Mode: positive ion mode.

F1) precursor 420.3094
70.0650  21 = C4H8N+, 79.0540  6 = C6H7+, 81.0698  5 = C6H9+, 87.0803  6 = C5H11O+, 91.0541  10 = C7H7+, 93.0698  9 = C7H9+, 95.0852  7 = C7H11+, 105.0695  13 = C8H9+, 107.0852  7 = C8H11+, 109.1006  5 = C8H13+, 116.0701  100 = C5H10NO2+, 117.0724  7, 119.0850  11 = C9H11+, 121.1007  6 = C9H13+, 133.1006  8 = C10H13+, 135.1161  4, 147.1160  5 = C11H15+, 161.1318  9 = C12H17+, 175.1473  14 = C13H19+, 217.1941  5 = C16H25+, 255.2098  5 = C19H27+, 273.2204  23 = C19H29O+, 274.2234  5, 334.2367  25 = C20H32NO3+, 335.2397  5, 388.2837  42 = C24H38NO3+, 389.2873  12, 420.3098  13 = C25H42NO4+ (precursor)
-> Ion C25H42NO4+, likely [M+H]+ of C25H41NO4; structure open. It comes off at 742 s.

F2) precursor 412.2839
79.0543  9 = C6H7+, 81.0696  16 = C6H9+, 91.0540  7 = C7H7+, 93.0696  23 = C7H9+, 95.0856  19 = C7H11+, 97.0645  17, 105.0697  15 = C8H9+, 107.0851  21 = C8H11+, 109.1005  17 = C8H13+, 119.0843  10 = C9H11+, 120.0804  100 = C8H10N+, 121.0832  8, 121.1004  20 = C9H13+, 123.1163  8, 131.0857  7 = C10H11+, 133.1007  12 = C10H13+, 135.1160  16 = C10H15+, 144.0806  10, 145.0996  11, 147.1160  7 = C11H15+, 149.1315  9 = C11H17+, 159.1159  7 = C12H15+, 166.0853  77 = C9H12NO2+, 167.0889  8, 247.2046  12 = C17H27O+, 366.2790  8, 384.2894  13, 412.2841  57 = C26H38NO3+ (precursor)
-> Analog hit: FA 18:3 amide of phenylalanine | [M+H]+ | delta -14.0157 | -CH2. Formula C26H37NO3, [M+H]+. The scaffold is a hypothesis. It comes off at 746 s.

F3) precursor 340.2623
79.0539  10 = C6H7+, 81.0698  10 = C6H9+, 91.0536  5 = C7H7+, 93.0696  15 = C7H9+, 95.0851  14 = C7H11+, 103.0540  5 = C8H7+, 105.0695  100 = C8H9+, 106.0728  8, 107.0850  17 = C8H11+, 109.1005  12 = C8H13+, 119.0846  5 = C9H11+, 120.0806  6 = C8H10N+, 121.1006  15 = C9H13+, 122.0959  43 = C8H12N+, 135.1158  6 = C10H15+, 144.0802  4 = C10H10N+, 145.1006  6 = C11H13+, 149.1310  5, 161.1314  6 = C12H17+, 163.1470  6 = C12H19+, 191.1791  7 = C14H23+, 201.1630  11 = C15H21+, 204.1374  4 = C13H18NO+, 219.1729  11 = C15H23O+, 232.1686  4, 246.1848  3, 338.2672  6, 340.2623  40 = C23H34NO+ (precursor)
-> Ion C23H34NO+, likely [M+H]+ of C23H33NO; structure open. It comes off at 747 s.

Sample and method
Sample origin: Callyspongia (sponge)
Material: frozen sponge tissue
Setting: Solomon Islands
Extract: dichloromethane-methanol (1:1)
Method: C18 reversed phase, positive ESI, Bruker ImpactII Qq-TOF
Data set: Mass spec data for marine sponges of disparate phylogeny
